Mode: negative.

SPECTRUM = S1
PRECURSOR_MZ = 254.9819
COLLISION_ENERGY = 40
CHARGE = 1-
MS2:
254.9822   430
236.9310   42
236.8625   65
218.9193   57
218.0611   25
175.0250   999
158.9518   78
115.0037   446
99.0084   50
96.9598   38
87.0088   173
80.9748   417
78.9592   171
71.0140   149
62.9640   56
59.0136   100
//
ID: Likely formula C6H8O9S ([M-H]-, ion C6H7O9S-). Eluted at 566 s.
Chance of each structure for C6H8O9S [M-H]-: ascorbic acid 2-sulfate, O=C1OC(C(O)CO)C(O)=C1OS(=O)(=O)O 16% | Ascorbic acid 3-sulfate, O=C1OC(C(O)CO)C(OS(=O)(=O)O)=C1O 13% | something else 71%
Annotated peaks: 254.9822: C6H7O9S- precursor | 175.0250: C6H7O6- loss of SO3 | 115.0037: C4H3O4- | 99.0084: C4H3O3- | 87.0088: C3H3O3- | 71.0140: C3H3O2- | 59.0136: C2H3O2-

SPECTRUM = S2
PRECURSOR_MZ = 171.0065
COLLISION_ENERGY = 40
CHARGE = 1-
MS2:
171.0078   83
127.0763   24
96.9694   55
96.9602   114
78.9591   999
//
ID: Likely formula C3H9O6P ([M-H]-, ion C3H8O6P-). Eluted at 567 s.
Chance of each structure for C3H9O6P [M-H]-: Glycerol 3-phosphate, O=P(O)(O)OCC(O)CO 27% | Glycerol 2-phosphate, O=P(O)(O)OC(CO)CO 23% | something else 50%
Annotated peaks: 171.0078: C3H8O6P- precursor | 96.9694: H2O4P- loss of C3H6O2 | 78.9591: O3P- loss of C3H8O3

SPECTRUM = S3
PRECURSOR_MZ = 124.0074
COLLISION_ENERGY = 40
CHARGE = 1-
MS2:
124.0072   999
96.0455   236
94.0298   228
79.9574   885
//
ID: C2H7NO3S, seen as [M-H]-; assigned to Taurine, NCCS(=O)(=O)O. Likely class: Organic sulfonic acids and derivatives. Eluted at 567 s.
Chance of each structure for C2H7NO3S [M-H]-: Taurine, NCCS(=O)(=O)O 94% | something else 6%

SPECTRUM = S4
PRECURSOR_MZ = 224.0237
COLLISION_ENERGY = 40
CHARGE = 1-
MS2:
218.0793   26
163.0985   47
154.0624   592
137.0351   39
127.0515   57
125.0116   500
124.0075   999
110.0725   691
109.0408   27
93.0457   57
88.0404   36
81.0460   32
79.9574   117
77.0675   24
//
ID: Likely formula C6H11NO6S ([M-H]-, ion C6H10NO6S-). Eluted at 572 s.
Chance of each structure for C6H11NO6S [M-H]-: succinoyltaurine, O=C(O)CCC(=O)NCCS(=O)(=O)O 41% | something else 59%
Annotated peaks: 124.0075: C2H6NO3S-

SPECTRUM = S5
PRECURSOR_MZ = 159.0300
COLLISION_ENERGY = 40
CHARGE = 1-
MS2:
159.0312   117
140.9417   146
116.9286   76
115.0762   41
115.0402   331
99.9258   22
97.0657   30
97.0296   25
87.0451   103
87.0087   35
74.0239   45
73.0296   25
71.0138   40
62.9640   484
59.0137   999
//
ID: Ion formula C6H7O5-; adduct and structure open. Likely class: Keto acids and derivatives. Eluted at 572 s.
Annotated peaks: 159.0312: C6H7O5- precursor | 115.0402: C5H7O3- loss of CO2 | 87.0451: C4H7O2- loss of C2O3 | 71.0138: C3H3O2- loss of C3H4O3 | 59.0137: C2H3O2-

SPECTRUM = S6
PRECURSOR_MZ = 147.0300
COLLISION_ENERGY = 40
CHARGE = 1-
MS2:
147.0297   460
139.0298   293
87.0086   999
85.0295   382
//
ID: Ion formula C5H7O5-; adduct and structure open. Eluted at 574 s.
Annotated peaks: 147.0297: C5H7O5- precursor | 87.0086: C3H3O3- loss of C2H4O2 | 85.0295: C4H5O2- loss of CH2O3

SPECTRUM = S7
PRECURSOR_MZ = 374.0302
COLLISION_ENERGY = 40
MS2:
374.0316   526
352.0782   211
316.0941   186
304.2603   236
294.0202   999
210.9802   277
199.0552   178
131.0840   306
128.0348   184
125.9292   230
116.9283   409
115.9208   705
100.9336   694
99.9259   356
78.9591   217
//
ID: No annotation. Eluted at 578 s.

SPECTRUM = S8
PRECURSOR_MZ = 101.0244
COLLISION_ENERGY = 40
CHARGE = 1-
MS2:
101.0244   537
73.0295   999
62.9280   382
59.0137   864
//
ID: Ion formula C4H5O3-; adduct and structure open. Eluted at 579 s.
Annotated peaks: 101.0244: C4H5O3- precursor | 73.0295: C3H5O2- loss of CO | 59.0137: C2H3O2- loss of C2H2O

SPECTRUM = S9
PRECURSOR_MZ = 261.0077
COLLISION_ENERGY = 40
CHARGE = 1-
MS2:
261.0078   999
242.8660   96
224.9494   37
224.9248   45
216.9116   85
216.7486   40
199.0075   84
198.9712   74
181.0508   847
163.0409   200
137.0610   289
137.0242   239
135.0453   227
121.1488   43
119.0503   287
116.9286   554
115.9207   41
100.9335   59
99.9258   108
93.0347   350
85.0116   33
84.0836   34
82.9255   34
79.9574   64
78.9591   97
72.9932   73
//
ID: Likely formula C9H10O7S ([M-H]-, ion C9H9O7S-). Eluted at 580 s.
Annotated peaks: 261.0078: C9H9O7S- precursor | 199.0075: C8H7O4S- loss of CH2O3 | 181.0508: C9H9O4- loss of SO3 | 163.0409: C9H7O3- loss of H2O4S | 137.0610: C8H9O2- | 137.0242: C7H5O3- | 135.0453: C8H7O2- | 119.0503: C8H7O- | 93.0347: C6H5O- | 72.9932: C2HO3-

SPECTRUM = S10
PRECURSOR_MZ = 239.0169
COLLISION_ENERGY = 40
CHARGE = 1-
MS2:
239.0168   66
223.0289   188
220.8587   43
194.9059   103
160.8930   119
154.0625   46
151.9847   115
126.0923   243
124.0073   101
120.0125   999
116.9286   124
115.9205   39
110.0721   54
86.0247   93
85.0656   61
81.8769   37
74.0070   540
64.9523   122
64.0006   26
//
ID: C6H12N2O4S2, seen as [M-H]-; assigned to Cystine, NC(CSSCC(N)C(=O)O)C(=O)O. Eluted at 585 s.
Chance of each structure for C6H12N2O4S2 [M-H]-: Cystine, NC(CSSCC(N)C(=O)O)C(=O)O 90% | something else 10%
Annotated peaks: 239.0168: C6H11N2O4S2- precursor | 151.9847: C3H6NO2S2- loss of C3H5NO2 | 124.0073: C2H6NO3S- | 120.0125: C3H6NO2S- | 86.0247: C3H4NO2- | 85.0656: C5H9O- | 74.0070: C2H4NS- | 64.9523: HS2-

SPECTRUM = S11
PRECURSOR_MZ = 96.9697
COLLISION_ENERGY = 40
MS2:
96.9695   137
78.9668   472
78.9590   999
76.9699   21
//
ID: No confident match or formula. Eluted at 585 s.

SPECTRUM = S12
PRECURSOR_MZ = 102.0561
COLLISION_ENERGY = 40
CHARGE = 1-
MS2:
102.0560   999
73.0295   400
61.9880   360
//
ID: Ion formula C4H8NO2-; adduct and structure open. Eluted at 587 s.
Annotated peaks: 102.0560: C4H8NO2- precursor | 73.0295: C3H5O2- loss of CH3N

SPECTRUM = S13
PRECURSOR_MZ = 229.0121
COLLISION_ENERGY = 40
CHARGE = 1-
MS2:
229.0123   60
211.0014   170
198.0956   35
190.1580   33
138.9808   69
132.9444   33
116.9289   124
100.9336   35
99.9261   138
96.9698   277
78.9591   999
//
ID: Ion formula C5H10O8P-; adduct and structure open. Eluted at 588 s.
Annotated peaks: 229.0123: C5H10O8P- precursor | 211.0014: C5H8O7P- loss of H2O | 138.9808: C2H4O5P- loss of C3H6O3 | 96.9698: H2O4P- | 78.9591: O3P-

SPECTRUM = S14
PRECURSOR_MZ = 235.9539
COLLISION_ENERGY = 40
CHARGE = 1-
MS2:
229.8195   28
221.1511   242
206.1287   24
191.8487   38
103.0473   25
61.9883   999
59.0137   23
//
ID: Unassigned. Eluted at 588 s.

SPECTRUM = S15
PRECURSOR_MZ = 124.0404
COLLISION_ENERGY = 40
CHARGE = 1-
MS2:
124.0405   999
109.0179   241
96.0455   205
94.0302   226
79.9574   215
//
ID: Likely formula C6H7NO2 ([M-H]-, ion C6H6NO2-). Eluted at 589 s.
Chance of each structure for C6H7NO2 [M-H]-: 5-(hydroxymethyl)-1H-pyrrole-2-carbaldehyde, O=Cc1ccc(CO)[nH]1 4% | 1-methyl-2H-pyridine-3,6-dione, CN1CC(=O)C=CC1=O 3% | 3-hydroxy-1-methylpyridin-2-one, Cn1cccc(O)c1=O 3% | 1,3-dimethyl-2,5-dihydro-1H-pyrrole-2,5-dione, CC1=CC(=O)N(C)C1=O 3% | something else 87%
Annotated peaks: 124.0405: C6H6NO2- precursor | 109.0179: C5H3NO2-• | 96.0455: C5H6NO- loss of CO | 94.0302: C5H4NO- loss of CH2O

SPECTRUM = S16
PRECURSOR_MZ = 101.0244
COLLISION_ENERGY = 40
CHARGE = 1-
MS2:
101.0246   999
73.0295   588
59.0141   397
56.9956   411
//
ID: Ion formula C4H5O3-; adduct and structure open. Eluted at 590 s.
Annotated peaks: 101.0246: C4H5O3- precursor | 73.0295: C3H5O2- loss of CO | 59.0141: C2H3O2- loss of C2H2O

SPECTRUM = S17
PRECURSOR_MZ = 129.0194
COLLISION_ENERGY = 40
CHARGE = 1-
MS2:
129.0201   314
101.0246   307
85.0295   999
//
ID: Ion formula C5H5O4-; adduct and structure open. Another ion of the same compound would help confirm this. Eluted at 593 s.
Annotated peaks: 129.0201: C5H5O4- precursor | 101.0246: C4H5O3- loss of CO | 85.0295: C4H5O2- loss of CO2

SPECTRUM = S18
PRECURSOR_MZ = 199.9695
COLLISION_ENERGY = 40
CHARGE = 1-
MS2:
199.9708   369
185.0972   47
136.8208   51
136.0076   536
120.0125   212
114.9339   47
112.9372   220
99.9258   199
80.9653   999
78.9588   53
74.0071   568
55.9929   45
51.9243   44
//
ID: [M-H]-, C3H7NO5S2, NC(CSS(=O)(=O)O)C(=O)O, Cysteine-S-sulfate [level 2]. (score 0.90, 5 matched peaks). Eluted at 600 s.
Annotated peaks: 199.9708: C3H6NO5S2- precursor | 136.0076: C3H6NO3S- loss of O2S | 120.0125: C3H6NO2S- loss of SO3 | 112.9372: HO3S2- loss of C3H5NO2 | 80.9653: HO3S- | 74.0071: C2H4NS-

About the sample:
MS platform: Thermo Q Exactive HF-X Orbitrap
Preparation in this study: Serum extracted with 10 volumes ice-cold 80% methanol with 13C6-hippuric acid internal standard; HILIC (SeQuant ZIC-pHILIC) LC-MS on Q Exactive HF-X, full MS with polarity switching; pooled QC with data-dependent MS/MS.
This injection: run type: pooled QC; method: negative ion data-dependent MS/MS; material: Blood (serum); chromatography: HILIC; SeQuant ZIC- pHILIC (150 x 2.1mm,5um)
Study: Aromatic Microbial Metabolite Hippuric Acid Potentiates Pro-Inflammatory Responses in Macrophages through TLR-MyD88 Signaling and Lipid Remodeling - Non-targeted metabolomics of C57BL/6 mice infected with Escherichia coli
